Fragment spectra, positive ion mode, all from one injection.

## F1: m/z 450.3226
strong (>30%): 414.3015 [C26H40NO3+]
medium (5-30%): 76.0395 [C2H6NO2+] 147.1170 [C11H15+] 158.0815 [C7H12NO3+] 161.1330 [C12H17+] 201.1647 [C15H21+] 215.1801 [C16H23+] 321.2583 [C24H33+] 339.2694 [C24H35O+]
weak (<5%): 95.0857 [C7H11+] 107.0860 [C8H11+] 109.1016 [C8H13+] 121.1017 [C9H13+] 133.1016 [C10H13+] 135.1173 [C10H15+] 149.1330 [C11H17+] 175.1486 [C13H19+] 189.1645 [C14H21+] 211.1488 [C16H19+] 227.1805 [C17H23+] 229.1593 [C16H21O+] 432.3109 [C26H42NO4+]
-> [M+H]+, C26H43NO5, CC(CCC(=O)NCC(=O)O)C1CCC2C3C(O)CC4CC(O)CCC4(C)C3CCC12C, Glycoursodeoxycholic acid [level 2] Alternative with the same formula: glycodeoxycholic acid (CC(CCC(=O)NCC(=O)O)C1CCC2C3CCC4CC(O)CCC4(C)C3CC(O)C12C). Class: Steroids and steroid derivatives. Elutes at 5.4 min. Energy setting: 30.

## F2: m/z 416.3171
strong (>30%): 76.0395 [C2H6NO2+] 323.2744 [C24H35+] 341.2846 [C24H37O+] 416.3164 [C26H42NO3+ (precursor)]
medium (5-30%): 81.0701 [C6H9+] 85.0650 [C5H9O+] 95.0858 [C7H11+] 107.0861 [C8H11+] 109.1014 [C8H13+] 121.1014 [C9H13+] 135.1173 [C10H15+] 147.1176 [C11H15+] 149.1328 [C11H17+] 159.1172 [C12H15+] 161.1330 [C12H17+] 187.1487 [C14H19+] 201.1638 [C15H21+] 213.1643 [C16H21+] 215.1801 [C16H23+] 227.1803 [C17H23+] 229.1958 [C17H25+] 241.1961 [C18H25+]
-> The ion is C26H42NO3+. Class: Steroids and steroid derivatives. Estimated probability 1.00. Elutes at 5.4 min. Energy setting: 30.

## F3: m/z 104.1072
strong (>30%): 104.1073 [C5H14NO+ (precursor)]
medium (5-30%): 60.0811 [C3H10N+ protonated trimethylamine]
weak (<5%): 58.0655 [C3H8N+ dimethyliminium]
-> C5H14NO, seen as [M]+; assigned to Choline, C[N+](C)(C)CCO. Class: Organonitrogen compounds. Estimated probability 0.93. Elutes at 5.4 min. Energy setting: 30.
Chance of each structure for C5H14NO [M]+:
- Choline, C[N+](C)(C)CCO 0.93
- none of these 0.07

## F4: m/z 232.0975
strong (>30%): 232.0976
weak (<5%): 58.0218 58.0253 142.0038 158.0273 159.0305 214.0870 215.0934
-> Unassigned. Elutes at 5.3 min. Energy setting: 30.

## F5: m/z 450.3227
strong (>30%): 414.3014 [C26H40NO3+]
medium (5-30%): 76.0395 [C2H6NO2+] 158.0815 [C7H12NO3+] 161.1326 [C12H17+] 201.1645 [C15H21+] 215.1804 [C16H23+] 321.2582 [C24H33+] 339.2692 [C24H35O+]
weak (<5%): 107.0862 [C8H11+] 121.1016 [C9H13+] 135.1174 [C10H15+] 147.1170 [C11H15+] 149.1329 [C11H17+] 159.1173 [C12H15+] 175.1486 [C13H19+] 177.1280 [C12H17O+] 211.1484 [C16H19+] 229.1589 [C16H21O+] 432.3108 [C26H42NO4+]
-> Neutral formula C26H43NO5 ([M+H]+); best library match Glycoursodeoxycholic acid, SMILES CC(CCC(=O)NCC(=O)O)C1CCC2C3C(O)CC4CC(O)CCC4(C)C3CCC12C. Could also be glycodeoxycholic acid (CC(CCC(=O)NCC(=O)O)C1CCC2C3CCC4CC(O)CCC4(C)C3CC(O)C12C). Class: Lipids and lipid-like molecules > Steroids and steroid derivatives. Elutes at 5.3 min. Energy setting: 30.

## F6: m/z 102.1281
strong (>30%): 60.0812 [C3H10N+] 102.1281 [C6H16N+ (precursor)]
medium (5-30%): 74.0966 [C4H12N+]
weak (<5%): 58.0657 [C3H8N+]
-> The ion is C6H16N+. Class: Organonitrogen compounds. Estimated probability 1.00. Elutes at 5.4 min. Energy setting: 30.

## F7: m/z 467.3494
strong (>30%): 414.3015 [C26H40NO3+]
medium (5-30%): 76.0397 [C2H6NO2+] 175.1496 196.9358 321.2599 339.2706 432.3125 [C26H42NO4+]
weak (<5%): 128.0184 201.1642 238.1459 304.1595
-> Glycoursodeoxycholic acid, CC(CCC(=O)NCC(=O)O)C1CCC2C3C(O)CC4CC(O)CCC4(C)C3CCC12C or a close isomer (C26H43NO5, [M+NH4]+). Class: Steroids and steroid derivatives. Estimated probability 0.92. Elutes at 5.3 min. Energy setting: 30.
Chance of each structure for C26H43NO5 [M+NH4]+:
- Glycohyodeoxycholic acid, CC(CCC(=O)NCC(=O)O)C1CCC2C3CC(O)C4CC(O)CCC4(C)C3CCC12C 0.10
- Glycoursodeoxycholic acid, CC(CCC(=O)NCC(=O)O)C1CCC2C3C(O)CC4CC(O)CCC4(C)C3CCC12C 0.09
- glycodeoxycholic acid, CC(CCC(=O)NCC(=O)O)C1CCC2C3CCC4CC(O)CCC4(C)C3CC(O)C12C 0.07
- none of these 0.74

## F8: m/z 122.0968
strong (>30%): 122.0968 [C8H12N+ (precursor)]
weak (<5%): 79.0544 [C6H7+] 81.0700 [C6H9+] 107.0733 [C7H9N+•]
-> The ion is C8H12N+. Class: Pyridines and derivatives. Estimated probability 1.00. Elutes at 5.3 min. Energy setting: 30.

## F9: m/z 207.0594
strong (>30%): 207.0593 [C10H11N2OS+ (precursor)]
medium (5-30%): 132.0685 [C8H8N2+•] 165.0488 [C8H9N2S+] 174.0793 [C10H10N2O+•]
weak (<5%): 131.0611 [C8H7N2+] 133.0525 164.0406 165.1135 166.0325 [C8H8NOS+] 199.8877
-> C10H11N2OS+; most likely C10H10N2OS as [M+H]+. No structure assigned. Class: Indoles and derivatives. Estimated probability 0.99. Elutes at 5.3 min. Energy setting: 30.

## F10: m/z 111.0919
strong (>30%): 111.0919 [C6H11N2+ (precursor)]
medium (5-30%): 70.0653 [C4H8N+] 83.0605 [C4H7N2+]
weak (<5%): 82.0531
-> The ion is C6H11N2+. Estimated probability 1.00. Elutes at 5.4 min. Energy setting: 30.

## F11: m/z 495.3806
strong (>30%): 414.3015 [C26H40NO3+]
medium (5-30%): 76.0394 [C2H6NO2+] 321.2581 339.2698 432.3114 [C26H42NO4+] 495.3795 [C28H51N2O5+ (precursor)]
weak (<5%): 201.1641 215.1805 450.3206
-> C28H51N2O5+; most likely C28H47NO5 as [M+NH4]+. No structure assigned. Class: Steroids and steroid derivatives. Estimated probability 0.74. Elutes at 5.4 min. Energy setting: 30.
Chance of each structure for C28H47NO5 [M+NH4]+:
- CCOC(=O)CNC(=O)CCC(C)C1CCC2C3CCC4CC(O)CCC4(C)C3CC(O)C12C 0.06
- CCOC(=O)CNC(=O)CCC(C)C1CCC2C3C(O)CC4CC(O)CCC4(C)C3CCC12C 0.06
- CCOC1CCC2(C)C(C1)CC(O)C1C2CCC2(C)C(C(C)CCC(=O)NCC(=O)O)CCC12 (in silico) 0.03
- none of these 0.85

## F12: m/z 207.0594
strong (>30%): 207.0593 [C10H11N2OS+ (precursor)]
medium (5-30%): 132.0686 [C8H8N2+•] 165.0487 [C8H9N2S+] 174.0793 [C10H10N2O+•]
weak (<5%): 133.0522 164.0402 165.1143 166.0325 [C8H8NOS+] 189.0490
-> C10H11N2OS+; most likely C10H10N2OS as [M+H]+. No structure assigned. Class: Indoles and derivatives. Estimated probability 0.99. Elutes at 5.4 min. Energy setting: 30.

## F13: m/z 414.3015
strong (>30%): 76.0395 [C2H6NO2+] 339.2693 [C24H35O+] 414.3013 [C26H40NO3+ (precursor)]
medium (5-30%): 81.0700 [C6H9+] 95.0857 [C7H11+] 107.0858 [C8H11+] 109.1014 [C8H13+] 121.1015 [C9H13+] 133.1016 [C10H13+] 135.1172 [C10H15+] 147.1173 [C11H15+] 149.1329 [C11H17+] 158.0817 [C7H12NO3+] 159.1173 [C12H15+] 161.1330 [C12H17+] 175.1487 [C13H19+] 177.1279 [C12H17O+] 189.1644 [C14H21+] 201.1644 [C15H21+] 211.1490 [C16H19+] 215.1801 [C16H23+] 321.2586 [C24H33+]
-> The ion is C26H40NO3+. Class: Steroids and steroid derivatives. Possibly formed in the source. Estimated probability 1.00. Elutes at 5.3 min. Energy setting: 30.

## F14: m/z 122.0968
strong (>30%): 122.0968 [C8H12N+ (precursor)]
weak (<5%): 79.0546 [C6H7+] 81.0698 [C6H9+] 107.0733 [C7H9N+•]
-> The ion is C8H12N+. Estimated probability 1.00. Elutes at 5.4 min. Energy setting: 30.

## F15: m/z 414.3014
strong (>30%): 76.0395 [C2H6NO2+] 339.2691 [C24H35O+] 414.3012 [C26H40NO3+ (precursor)]
medium (5-30%): 81.0701 [C6H9+] 95.0858 [C7H11+] 107.0858 [C8H11+] 121.1015 [C9H13+] 133.1016 [C10H13+] 135.1171 [C10H15+] 147.1171 [C11H15+] 149.1330 [C11H17+] 158.0816 [C7H12NO3+] 159.1172 [C12H15+] 161.1329 [C12H17+] 175.1487 [C13H19+] 177.1279 [C12H17O+] 189.1642 [C14H21+] 201.1643 [C15H21+] 211.1488 [C16H19+] 215.1801 [C16H23+] 229.1597 [C16H21O+] 321.2585 [C24H33+]
-> The ion is C26H40NO3+. Class: Steroids and steroid derivatives. Possibly formed in the source. Estimated probability 1.00. Elutes at 5.4 min. Energy setting: 30.

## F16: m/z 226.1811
strong (>30%): 81.0700 [C6H9+] 95.0858 [C7H11+] 107.0862 [C8H11+] 115.0865 163.1486 [C12H19+] 173.1330 [C13H17+] 181.1703 226.1799 [C13H24NO2+ (precursor)]
medium (5-30%): 67.0545 [C5H7+] 70.0654 [C4H8N+] 71.0493 [C4H7O+] 83.0857 [C6H11+] 84.0444 [C4H6NO+] 93.0700 [C7H9+] 109.1016 [C8H13+] 131.0705 131.0862 [C10H11+] 180.1752 [C12H22N+] 181.0984 191.1434 [C13H19O+] 209.0937 209.1537 [C13H21O2+]
-> The ion is C13H24NO2+. Estimated probability 0.99. Elutes at 5.4 min. Energy setting: 30.

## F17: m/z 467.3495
strong (>30%): 414.3014 [C26H40NO3+] 432.3117 [C26H42NO4+]
medium (5-30%): 52.9625 76.0394 [C2H6NO2+] 85.9729 162.1654 339.2697 [C24H35O+] 413.2854 433.3322
-> Glycoursodeoxycholic acid, CC(CCC(=O)NCC(=O)O)C1CCC2C3C(O)CC4CC(O)CCC4(C)C3CCC12C or a close isomer (C26H43NO5, [M+NH4]+). Class: Steroids and steroid derivatives. Estimated probability 0.91. Elutes at 5.4 min. Energy setting: 30.
Chance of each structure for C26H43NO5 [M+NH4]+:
- Glycohyodeoxycholic acid, CC(CCC(=O)NCC(=O)O)C1CCC2C3CC(O)C4CC(O)CCC4(C)C3CCC12C 0.10
- Glycoursodeoxycholic acid, CC(CCC(=O)NCC(=O)O)C1CCC2C3C(O)CC4CC(O)CCC4(C)C3CCC12C 0.09
- glycodeoxycholic acid, CC(CCC(=O)NCC(=O)O)C1CCC2C3CCC4CC(O)CCC4(C)C3CC(O)C12C 0.07
- none of these 0.74

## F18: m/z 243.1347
strong (>30%): 84.0446 [C4H6NO+] 86.0966 [C5H12N+] 132.1022 [C6H14NO2+] 197.1291 [C10H17N2O2+]
medium (5-30%): 129.0659 [C5H9N2O2+] 141.0662 243.1348 [C11H19N2O4+ (precursor)]
weak (<5%): 225.1236 [C11H17N2O3+]
-> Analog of Pyroglutamylvaline (CC(C)C(NC(=O)C1CCC(=O)N1)C(=O)O); mass difference +14.0157, +CH2. Ion C11H19N2O4+, neutral C11H18N2O4. Suggests one more CH2 (methylated form or homolog). The formula is firmer than the structure. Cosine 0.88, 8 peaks. Elutes at 5.4 min. Energy setting: 30.

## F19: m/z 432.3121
strong (>30%): 339.2693 [C24H35O+] 414.3014 [C26H40NO3+]
medium (5-30%): 76.0395 [C2H6NO2+] 107.0857 [C8H11+] 135.1171 [C10H15+] 147.1172 [C11H15+] 149.1331 [C11H17+] 158.0818 [C7H12NO3+] 161.1329 [C12H17+] 175.1488 [C13H19+] 177.1277 [C12H17O+] 189.1642 [C14H21+] 201.1642 [C15H21+] 215.1801 [C16H23+] 321.2585 [C24H33+] 432.3095 [C26H42NO4+ (precursor)]
weak (<5%): 81.0701 [C6H9+] 95.0858 [C7H11+] 121.1016 [C9H13+] 133.1018 [C10H13+] 159.1176 [C12H15+] 211.1487 [C16H19+]
-> The ion is C26H42NO4+. Class: Steroids and steroid derivatives. Estimated probability 1.00. Elutes at 5.4 min. Energy setting: 30.

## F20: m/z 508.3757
strong (>30%): 59.0608 [C2H7N2+]
medium (5-30%): 337.2528 508.3828
-> The ion is C28H50N3O5+. Another ion of the same compound would help confirm this. Estimated probability 0.93. Elutes at 5.4 min. Energy setting: 30.

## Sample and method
Source: Homo sapiens
Mass spectrometer: Thermo Q Exactive Plus Orbitrap
Method: HILIC, positive mode
Material: jejunum lumen supernatant
Time: time point 9
Run details: factor: Time point 9
Title: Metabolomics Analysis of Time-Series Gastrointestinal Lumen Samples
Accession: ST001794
